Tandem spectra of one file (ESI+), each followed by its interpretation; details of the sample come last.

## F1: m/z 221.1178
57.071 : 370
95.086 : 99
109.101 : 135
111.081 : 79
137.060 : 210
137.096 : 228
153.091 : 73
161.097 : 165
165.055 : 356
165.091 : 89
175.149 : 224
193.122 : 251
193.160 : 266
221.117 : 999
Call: Composition C13H17O3+; not identified further. Estimated probability 1.00. RT = 17.1 min.
Peak assignments: 57.071 = C4H9+; 95.086 = C7H11+; 109.101 = C8H13+; 111.081 = C7H11O+; 137.060 = C8H9O2+; 137.096 = C9H13O+; 153.091 = C9H13O2+; 161.097 = C11H13O+; 165.055 = C9H9O3+; 165.091 = C10H13O2+; 193.122 = C12H17O2+; 221.117 = C13H17O3+ (precursor)

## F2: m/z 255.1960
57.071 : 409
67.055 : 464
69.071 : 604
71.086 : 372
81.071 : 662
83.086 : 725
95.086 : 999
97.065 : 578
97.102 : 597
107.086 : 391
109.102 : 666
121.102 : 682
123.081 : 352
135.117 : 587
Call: Composition C15H27O3+; not identified further. Estimated probability 1.00. RT = 16.7 min.
Peak assignments: 57.071 = C4H9+; 67.055 = C5H7+; 69.071 = C5H9+; 71.086 = C5H11+; 81.071 = C6H9+; 83.086 = C6H11+; 95.086 = C7H11+; 97.065 = C6H9O+; 97.102 = C7H13+; 107.086 = C8H11+; 109.102 = C8H13+; 121.102 = C9H13+; 123.081 = C8H11O+; 135.117 = C10H15+

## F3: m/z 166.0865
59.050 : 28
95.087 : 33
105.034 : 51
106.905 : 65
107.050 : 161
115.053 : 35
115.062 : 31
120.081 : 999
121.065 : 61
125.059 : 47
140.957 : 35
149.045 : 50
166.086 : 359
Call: Composition C9H12NO2+; not identified further. Estimated probability 1.00. RT = 16.7 min.
Peak assignments: 105.034 = C7H5O+; 107.050 = C7H7O+; 120.081 = C8H10N+; 121.065 = C8H9O+; 125.059 = C7H9O2+; 166.086 = C9H12NO2+ (precursor)

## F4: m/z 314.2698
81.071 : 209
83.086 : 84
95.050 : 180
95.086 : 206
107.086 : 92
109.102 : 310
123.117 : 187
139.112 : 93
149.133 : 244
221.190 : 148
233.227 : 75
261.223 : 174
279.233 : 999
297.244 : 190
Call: Composition C18H36NO3+; not identified further. Estimated probability 1.00. RT = 17.2 min.
Peak assignments: 81.071 = C6H9+; 83.086 = C6H11+; 95.050 = C6H7O+; 95.086 = C7H11+; 107.086 = C8H11+; 109.102 = C8H13+; 123.117 = C9H15+; 139.112 = C9H15O+; 149.133 = C11H17+; 221.190 = C15H25O+; 233.227 = C17H29+; 261.223 = C18H29O+; 279.233 = C18H31O2+; 297.244 = C18H33O3+

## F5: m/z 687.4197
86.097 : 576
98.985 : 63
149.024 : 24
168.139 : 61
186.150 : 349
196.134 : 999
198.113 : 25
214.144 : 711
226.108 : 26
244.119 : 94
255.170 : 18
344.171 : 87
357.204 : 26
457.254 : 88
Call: Likely formula C33H55N3O11 ([M+NH4]+, ion C33H59N4O11+). Estimated probability 0.93. RT = 16.9 min.
Structure candidates for C33H55N3O11 [M+NH4]+, most likely first: CC(C)C1OC(=O)C(C(C)C)N(C)C(=O)C(C(C)C)OC(=O)C(C(C)C(=O)O)N(C)C(=O)C(C(C)C)OC(=O)C(C(C)C)N(C)C1=O (in silico), p=0.20; CC(C)C1OC(=O)C(C(C)C)N(C)C(=O)C(C(C)C)OC(=O)C(C(C)C)N(C)C(=O)C(C(C)C(=O)O)OC(=O)C(C(C)C)N(C)C1=O (in silico), p=0.03; not listed, p=0.77
Peak assignments: 86.097 = C5H12N+; 168.139 = C10H18NO+; 186.150 = C10H20NO2+; 196.134 = C11H18NO2+; 214.144 = C11H20NO3+; 244.119 = C11H18NO5+; 344.171 = C16H26NO7+; 457.254 = C17H37N4O10+

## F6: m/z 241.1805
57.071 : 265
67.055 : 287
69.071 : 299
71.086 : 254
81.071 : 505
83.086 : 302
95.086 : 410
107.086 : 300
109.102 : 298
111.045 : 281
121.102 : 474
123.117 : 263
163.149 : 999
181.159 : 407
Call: Composition C14H25O3+; not identified further. Estimated probability 0.97. RT = 16.6 min.
Peak assignments: 57.071 = C4H9+; 67.055 = C5H7+; 69.071 = C5H9+; 71.086 = C5H11+; 81.071 = C6H9+; 83.086 = C6H11+; 95.086 = C7H11+; 107.086 = C8H11+; 109.102 = C8H13+; 111.045 = C6H7O2+; 121.102 = C9H13+; 123.117 = C9H15+; 163.149 = C12H19+; 181.159 = C12H21O+

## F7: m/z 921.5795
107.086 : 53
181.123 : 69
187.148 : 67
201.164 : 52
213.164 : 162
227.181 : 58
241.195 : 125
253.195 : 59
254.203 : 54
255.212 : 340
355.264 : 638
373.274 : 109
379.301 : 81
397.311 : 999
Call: Unknown. RT = 16.6 min

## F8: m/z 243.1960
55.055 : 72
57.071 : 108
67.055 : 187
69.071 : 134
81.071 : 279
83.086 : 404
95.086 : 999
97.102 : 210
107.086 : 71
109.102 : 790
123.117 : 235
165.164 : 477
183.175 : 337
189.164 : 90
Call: Composition C14H27O3+; not identified further. Estimated probability 1.00. RT = 16.6 min.
Structure candidates for C14H26O3 [M+H]+, most likely first: [(Z)-12-hydroxydodec-9-enyl] acetate, CC(=O)OCCCCCCCCC=CCCO, p=0.15; not listed, p=0.85
Peak assignments: 55.055 = C4H7+; 57.071 = C4H9+; 67.055 = C5H7+; 69.071 = C5H9+; 81.071 = C6H9+; 83.086 = C6H11+; 95.086 = C7H11+; 97.102 = C7H13+; 107.086 = C8H11+; 109.102 = C8H13+; 123.117 = C9H15+; 165.164 = C12H21+; 183.175 = C12H23O+; 189.164 = C14H21+

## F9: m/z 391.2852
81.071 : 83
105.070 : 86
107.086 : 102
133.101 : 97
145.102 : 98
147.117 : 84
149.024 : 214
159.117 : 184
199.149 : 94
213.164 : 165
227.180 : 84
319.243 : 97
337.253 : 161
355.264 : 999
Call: Level 2: cholic acid | C24H40O5 | [M+H-H2O]+ | CC(CCC(=O)O)C1CCC2C3C(O)CC4CC(O)CCC4(C)C3CC(O)C12C The spectrum does not separate it from Muricholic acid (CC(CCC(=O)O)C1CCC2C3C(O)C(O)C4CC(O)CCC4(C)C3CCC12C). RT = 16.5 min.
Peak assignments: 81.071 = C6H9+; 105.070 = C8H9+; 107.086 = C8H11+; 133.101 = C10H13+; 145.102 = C11H13+; 147.117 = C11H15+; 149.024 = C8H5O3+; 159.117 = C12H15+; 199.149 = C15H19+; 213.164 = C16H21+; 227.180 = C17H23+; 319.243 = C24H31+; 337.253 = C24H33O+; 355.264 = C24H35O2+

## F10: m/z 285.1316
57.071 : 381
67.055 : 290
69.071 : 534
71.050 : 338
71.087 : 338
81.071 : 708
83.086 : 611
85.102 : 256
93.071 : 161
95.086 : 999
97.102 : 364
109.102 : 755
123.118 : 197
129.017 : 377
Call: Likely formula C12H22O6 ([M+Na]+, ion C12H22NaO6+). Estimated probability 0.92. RT = 16.5 min.
Peak assignments: 57.071 = C4H9+; 67.055 = C5H7+; 69.071 = C5H9+; 71.050 = C4H7O+; 71.087 = C5H11+; 81.071 = C6H9+; 83.086 = C6H11+; 85.102 = C6H13+; 93.071 = C7H9+; 95.086 = C7H11+; 97.102 = C7H13+; 109.102 = C8H13+; 123.118 = C9H15+; 129.017 = C3H6NaO4+

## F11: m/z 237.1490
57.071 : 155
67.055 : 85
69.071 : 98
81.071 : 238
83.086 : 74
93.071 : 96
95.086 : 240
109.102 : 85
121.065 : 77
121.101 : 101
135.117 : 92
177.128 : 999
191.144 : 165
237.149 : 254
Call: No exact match. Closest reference: 5-(6-Methyl-6-hydroxyheptyl)furan-2(5H)-one, CC(C)(O)CCCCCC1C=CC(=O)O1 ([M+H-H2O]+ 195.1380), shifted by +42.0106 (+C2H2O). Ion formula C14H21O3+. The scaffold is a hypothesis. RT = 16.7 min.
Peak assignments: 57.071 = C4H9+; 67.055 = C5H7+; 69.071 = C5H9+; 81.071 = C6H9+; 83.086 = C6H11+; 93.071 = C7H9+; 95.086 = C7H11+; 109.102 = C8H13+; 121.065 = C8H9O+; 121.101 = C9H13+; 135.117 = C10H15+; 177.128 = C12H17O+; 191.144 = C13H19O+; 237.149 = C14H21O3+ (precursor)

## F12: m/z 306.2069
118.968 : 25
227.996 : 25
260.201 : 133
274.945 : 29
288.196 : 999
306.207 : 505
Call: Likely formula C18H27NO3 ([M+H]+, ion C18H28NO3+). Estimated probability 0.74. RT = 17.3 min.
Structure candidates for C18H27NO3 [M+H]+, most likely first: COc1cc2c(cc1O)CCN1CC(CC(C)C)C(O)CC21, p=0.14; CC(C)CC1CN2CCc3cc(O)c(CO)cc3C2CC1O, p=0.05; CC(C)CC1CN2CCc3cc(CO)c(O)cc3C2CC1O, p=0.04; not listed, p=0.77
Peak assignments: 260.201 = C17H26NO+; 288.196 = C18H26NO2+; 306.207 = C18H28NO3+ (precursor)

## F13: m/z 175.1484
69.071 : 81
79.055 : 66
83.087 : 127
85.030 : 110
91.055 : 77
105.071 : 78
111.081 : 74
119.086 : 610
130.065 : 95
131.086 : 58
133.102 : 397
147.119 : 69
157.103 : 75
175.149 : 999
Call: Composition C13H19+; not identified further. Estimated probability 1.00. RT = 16.5 min.
Peak assignments: 69.071 = C5H9+; 79.055 = C6H7+; 83.087 = C6H11+; 91.055 = C7H7+; 105.071 = C8H9+; 119.086 = C9H11+; 131.086 = C10H11+; 133.102 = C10H13+; 175.149 = C13H19+ (precursor)

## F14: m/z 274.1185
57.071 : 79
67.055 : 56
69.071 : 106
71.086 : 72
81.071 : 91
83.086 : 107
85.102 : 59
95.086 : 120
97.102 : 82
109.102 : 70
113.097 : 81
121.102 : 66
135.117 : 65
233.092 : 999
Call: Level 4: C14H16N3O3+. RT = 16.9 min.
Peak assignments: 57.071 = C4H9+; 67.055 = C5H7+; 69.071 = C5H9+; 71.086 = C5H11+; 81.071 = C6H9+; 83.086 = C6H11+; 95.086 = C7H11+; 109.102 = C8H13+; 121.102 = C9H13+; 233.092 = C12H13N2O3+

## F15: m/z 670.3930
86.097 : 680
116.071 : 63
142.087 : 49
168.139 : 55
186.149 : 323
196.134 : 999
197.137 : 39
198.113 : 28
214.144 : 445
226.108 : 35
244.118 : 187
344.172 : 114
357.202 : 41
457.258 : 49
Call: Likely formula C33H55N3O11 ([M+H]+, ion C33H56N3O11+). Class: Peptidomimetics. Estimated probability 0.93. RT = 16.6 min.
Structure candidates for C33H55N3O11 [M+H]+, most likely first: CC(C)C1OC(=O)C(C(C)C)N(C)C(=O)C(C(C)C)OC(=O)C(C(C)C(=O)O)N(C)C(=O)C(C(C)C)OC(=O)C(C(C)C)N(C)C1=O (in silico), p=0.18; not listed, p=0.82
Peak assignments: 86.097 = C5H12N+; 116.071 = C5H10NO2+; 142.087 = C7H12NO2+; 168.139 = C10H18NO+; 186.149 = C10H20NO2+; 196.134 = C11H18NO2+; 214.144 = C11H20NO3+; 244.118 = C11H18NO5+; 344.172 = C16H26NO7+; 357.202 = C17H29N2O6+; 457.258 = C22H37N2O8+

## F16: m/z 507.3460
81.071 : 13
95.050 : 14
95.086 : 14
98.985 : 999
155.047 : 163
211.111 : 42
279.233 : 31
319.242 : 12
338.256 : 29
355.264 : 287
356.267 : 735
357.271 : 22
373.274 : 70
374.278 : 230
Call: Not annotated. RT = 17.0 min

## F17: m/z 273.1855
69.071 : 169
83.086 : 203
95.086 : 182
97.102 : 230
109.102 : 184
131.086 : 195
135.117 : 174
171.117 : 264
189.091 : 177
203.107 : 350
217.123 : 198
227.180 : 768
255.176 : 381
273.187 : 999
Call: Composition C18H25O2+; not identified further. Estimated probability 0.97. RT = 16.9 min.
Peak assignments: 69.071 = C5H9+; 83.086 = C6H11+; 95.086 = C7H11+; 97.102 = C7H13+; 109.102 = C8H13+; 131.086 = C10H11+; 135.117 = C10H15+; 171.117 = C13H15+; 189.091 = C12H13O2+; 203.107 = C13H15O2+; 217.123 = C14H17O2+; 227.180 = C17H23+; 255.176 = C18H23O+; 273.187 = C18H25O2+ (precursor)

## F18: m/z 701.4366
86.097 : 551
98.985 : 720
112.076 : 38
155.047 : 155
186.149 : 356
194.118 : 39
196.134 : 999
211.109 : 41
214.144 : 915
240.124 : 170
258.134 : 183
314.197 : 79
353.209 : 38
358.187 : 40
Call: Likely formula C34H57N3O11 ([M+NH4]+, ion C34H61N4O11+). Estimated probability 0.91. RT = 16.9 min.
Structure candidates for C34H57N3O11 [M+NH4]+, most likely first: CCC(C(=O)O)C1C(=O)OC(C(C)C)C(=O)N(C)C(C(C)C)C(=O)OC(C(C)C)C(=O)N(C)C(C(C)C)C(=O)OC(C(C)C)C(=O)N1C (in silico), p=0.06; CC(C)C1OC(=O)C(C(C)C)N(C)C(=O)C(C(C)C)OC(=O)C(C(C)CC(=O)O)N(C)C(=O)C(C(C)C)OC(=O)C(C(C)C)N(C)C1=O (in silico), p=0.04; CCC(C(=O)O)C1OC(=O)C(C(C)C)N(C)C(=O)C(C(C)C)OC(=O)C(C(C)C)N(C)C(=O)C(C(C)C)OC(=O)C(C(C)C)N(C)C1=O (in silico), p=0.03; not listed, p=0.87
Peak assignments: 86.097 = C5H12N+; 186.149 = C10H20NO2+; 196.134 = C11H18NO2+; 211.109 = C10H15N2O3+; 214.144 = C11H20NO3+; 240.124 = C12H18NO4+; 258.134 = C12H20NO5+; 314.197 = C16H28NO5+; 358.187 = C17H28NO7+

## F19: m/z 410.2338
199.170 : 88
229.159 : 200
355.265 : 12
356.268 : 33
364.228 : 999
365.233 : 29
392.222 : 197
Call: Likely formula C25H31NO4 ([M+H]+, ion C25H32NO4+). Estimated probability 0.90. RT = 16.8 min.
Peak assignments: 199.170 = C12H23O2+; 229.159 = C16H21O+; 364.228 = C24H30NO2+; 392.222 = C25H30NO3+

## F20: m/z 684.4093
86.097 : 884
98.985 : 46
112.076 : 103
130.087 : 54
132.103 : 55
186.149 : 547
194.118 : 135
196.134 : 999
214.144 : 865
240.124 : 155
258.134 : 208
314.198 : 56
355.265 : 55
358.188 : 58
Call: Composition C34H58N3O11+; not identified further. Estimated probability 0.94. RT = 16.9 min.
Peak assignments: 86.097 = C5H12N+; 112.076 = C6H10NO+; 130.087 = C6H12NO2+; 132.103 = C6H14NO2+; 186.149 = C10H20NO2+; 194.118 = C11H16NO2+; 196.134 = C11H18NO2+; 214.144 = C11H20NO3+; 240.124 = C12H18NO4+; 258.134 = C12H20NO5+; 314.198 = C16H28NO5+; 355.265 = C24H35O2+; 358.188 = C17H28NO7+

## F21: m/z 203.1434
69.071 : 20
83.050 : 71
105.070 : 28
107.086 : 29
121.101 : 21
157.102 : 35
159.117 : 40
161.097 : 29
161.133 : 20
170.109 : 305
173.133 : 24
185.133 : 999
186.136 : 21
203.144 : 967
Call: Composition C14H19O+; not identified further. Estimated probability 1.00. RT = 16.8 min.
Peak assignments: 83.050 = C5H7O+; 170.109 = C13H14+•; 185.133 = C14H17+; 203.144 = C14H19O+ (precursor)

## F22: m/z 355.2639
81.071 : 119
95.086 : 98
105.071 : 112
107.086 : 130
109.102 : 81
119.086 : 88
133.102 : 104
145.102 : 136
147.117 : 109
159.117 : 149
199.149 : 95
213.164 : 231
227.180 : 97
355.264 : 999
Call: Composition C24H35O2+; not identified further. Estimated probability 1.00. RT = 16.5 min.
Peak assignments: 81.071 = C6H9+; 95.086 = C7H11+; 105.071 = C8H9+; 107.086 = C8H11+; 109.102 = C8H13+; 119.086 = C9H11+; 133.102 = C10H13+; 145.102 = C11H13+; 147.117 = C11H15+; 159.117 = C12H15+; 199.149 = C15H19+; 213.164 = C16H21+; 227.180 = C17H23+; 355.264 = C24H35O2+ (precursor)

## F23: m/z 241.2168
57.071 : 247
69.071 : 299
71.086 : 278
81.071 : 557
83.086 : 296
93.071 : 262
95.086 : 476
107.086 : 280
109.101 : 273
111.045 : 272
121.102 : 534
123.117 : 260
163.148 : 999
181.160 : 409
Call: Composition C15H29O2+; not identified further. Estimated probability 1.00. RT = 16.6 min.
Peak assignments: 57.071 = C4H9+; 69.071 = C5H9+; 71.086 = C5H11+; 81.071 = C6H9+; 83.086 = C6H11+; 93.071 = C7H9+; 95.086 = C7H11+; 107.086 = C8H11+; 109.101 = C8H13+; 121.102 = C9H13+; 123.117 = C9H15+; 163.148 = C12H19+; 181.160 = C12H21O+

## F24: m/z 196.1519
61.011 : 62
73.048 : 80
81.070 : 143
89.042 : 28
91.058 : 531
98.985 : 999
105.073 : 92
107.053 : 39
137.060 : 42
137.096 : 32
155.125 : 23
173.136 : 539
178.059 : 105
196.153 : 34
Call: No annotation. RT = 17.0 min

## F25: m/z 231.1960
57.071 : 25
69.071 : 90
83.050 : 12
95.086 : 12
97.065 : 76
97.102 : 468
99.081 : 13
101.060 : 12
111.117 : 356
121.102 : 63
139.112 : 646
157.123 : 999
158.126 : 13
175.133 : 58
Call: Likely formula C13H26O3 ([M+H]+, ion C13H27O3+). Estimated probability 0.99. RT = 16.8 min.
Peak assignments: 69.071 = C5H9+; 97.065 = C6H9O+; 97.102 = C7H13+; 111.117 = C8H15+; 121.102 = C9H13+; 157.123 = C9H17O2+; 175.133 = C9H19O3+

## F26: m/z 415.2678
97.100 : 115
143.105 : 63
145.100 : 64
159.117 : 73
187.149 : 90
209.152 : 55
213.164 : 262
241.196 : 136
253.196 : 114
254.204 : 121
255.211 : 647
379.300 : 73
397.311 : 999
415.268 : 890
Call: No annotation. RT = 16.6 min

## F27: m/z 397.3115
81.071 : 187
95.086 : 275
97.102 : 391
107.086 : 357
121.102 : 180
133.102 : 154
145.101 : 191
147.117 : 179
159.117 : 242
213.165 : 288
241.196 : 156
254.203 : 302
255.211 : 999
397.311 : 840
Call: Composition C27H41O2+; not identified further. Possibly formed in the source. Estimated probability 1.00. RT = 16.5 min.
Peak assignments: 81.071 = C6H9+; 95.086 = C7H11+; 97.102 = C7H13+; 107.086 = C8H11+; 121.102 = C9H13+; 133.102 = C10H13+; 145.101 = C11H13+; 147.117 = C11H15+; 159.117 = C12H15+; 213.165 = C16H21+; 241.196 = C18H25+; 254.203 = C19H26+•; 255.211 = C19H27+; 397.311 = C27H41O2+ (precursor)

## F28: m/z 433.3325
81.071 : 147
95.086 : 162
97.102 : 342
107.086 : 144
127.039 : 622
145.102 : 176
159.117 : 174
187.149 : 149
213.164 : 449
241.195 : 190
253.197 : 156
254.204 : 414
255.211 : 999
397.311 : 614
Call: Composition C27H45O4+; not identified further. Class: Steroids and steroid derivatives. Estimated probability 1.00. RT = 16.5 min.
Peak assignments: 81.071 = C6H9+; 95.086 = C7H11+; 97.102 = C7H13+; 107.086 = C8H11+; 127.039 = C6H7O3+; 145.102 = C11H13+; 159.117 = C12H15+; 187.149 = C14H19+; 213.164 = C16H21+; 241.195 = C18H25+; 254.204 = C19H26+•; 255.211 = C19H27+; 397.311 = C27H41O2+

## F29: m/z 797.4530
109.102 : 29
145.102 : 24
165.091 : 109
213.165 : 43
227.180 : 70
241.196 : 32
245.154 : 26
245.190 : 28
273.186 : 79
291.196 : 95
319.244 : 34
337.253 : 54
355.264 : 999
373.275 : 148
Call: No confident match or formula. RT = 16.9 min

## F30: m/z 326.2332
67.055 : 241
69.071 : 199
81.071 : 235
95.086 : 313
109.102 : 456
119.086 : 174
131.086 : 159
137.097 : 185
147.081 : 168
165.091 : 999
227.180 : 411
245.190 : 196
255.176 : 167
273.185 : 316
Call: Likely formula C18H28O4 ([M+NH4]+, ion C18H32NO4+). Estimated probability 0.93. RT = 16.9 min.
Peak assignments: 67.055 = C5H7+; 69.071 = C5H9+; 81.071 = C6H9+; 95.086 = C7H11+; 109.102 = C8H13+; 119.086 = C9H11+; 131.086 = C10H11+; 137.097 = C9H13O+; 147.081 = C10H11O+; 165.091 = C10H13O2+; 227.180 = C17H23+; 245.190 = C17H25O+; 255.176 = C18H23O+; 273.185 = C18H25O2+

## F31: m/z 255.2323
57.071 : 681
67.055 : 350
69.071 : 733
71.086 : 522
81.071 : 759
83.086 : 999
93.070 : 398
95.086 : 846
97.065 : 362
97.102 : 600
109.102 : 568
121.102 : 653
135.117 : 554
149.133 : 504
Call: Composition C16H31O2+; not identified further. Class: Fatty Acyls. Estimated probability 1.00. RT = 17.2 min.
Peak assignments: 57.071 = C4H9+; 67.055 = C5H7+; 69.071 = C5H9+; 71.086 = C5H11+; 81.071 = C6H9+; 83.086 = C6H11+; 93.070 = C7H9+; 95.086 = C7H11+; 97.065 = C6H9O+; 97.102 = C7H13+; 109.102 = C8H13+; 121.102 = C9H13+; 135.117 = C10H15+

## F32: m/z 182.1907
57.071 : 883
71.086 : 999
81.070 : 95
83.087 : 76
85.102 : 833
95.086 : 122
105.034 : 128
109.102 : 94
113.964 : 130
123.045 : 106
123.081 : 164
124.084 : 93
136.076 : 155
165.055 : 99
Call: Composition C12H24N+; not identified further. Estimated probability 1.00. RT = 17.2 min.
Peak assignments: 57.071 = C4H9+; 71.086 = C5H11+; 81.070 = C6H9+; 83.087 = C6H11+; 85.102 = C6H13+; 95.086 = C7H11+; 109.102 = C8H13+

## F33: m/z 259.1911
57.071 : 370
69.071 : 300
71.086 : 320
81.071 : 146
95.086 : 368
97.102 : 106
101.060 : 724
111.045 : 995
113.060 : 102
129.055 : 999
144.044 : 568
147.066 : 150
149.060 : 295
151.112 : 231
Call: Likely formula C14H26O4 ([M+H]+, ion C14H27O4+). Estimated probability 1.00. RT = 16.7 min.
Structure candidates for C14H26O4 [M+H]+, most likely first: Diisobutyl adipate, CC(C)COC(=O)CCCCC(=O)OCC(C)C, p=0.17; 6-octan-3-yloxy-6-oxohexanoic acid, CCCCCC(CC)OC(=O)CCCCC(=O)O, p=0.06; Mono(2-ethylhexyl) adipate, CCCCC(CC)COC(=O)CCCCC(=O)O, p=0.05; dibutyladipate, CCCCOC(=O)CCCCC(=O)OCCCC, p=0.03; 6-octoxy-6-oxohexanoic acid, CCCCCCCCOC(=O)CCCCC(=O)O, p=0.03; not listed, p=0.66
Peak assignments: 57.071 = C4H9+; 69.071 = C5H9+; 71.086 = C5H11+; 81.071 = C6H9+; 95.086 = C7H11+; 97.102 = C7H13+; 101.060 = C5H9O2+; 111.045 = C6H7O2+; 113.060 = C6H9O2+; 129.055 = C6H9O3+; 147.066 = C6H11O4+

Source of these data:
Source: Mus musculus
Mass spectrometer: Q-Exactive
Study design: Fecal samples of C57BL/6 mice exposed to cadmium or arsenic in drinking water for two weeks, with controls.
Medium: drinking water
Method: nanoLC Q-Exactive positive DDA
Time: 2 weeks exposure
Material: feces
Strain: C57BL/6
Project: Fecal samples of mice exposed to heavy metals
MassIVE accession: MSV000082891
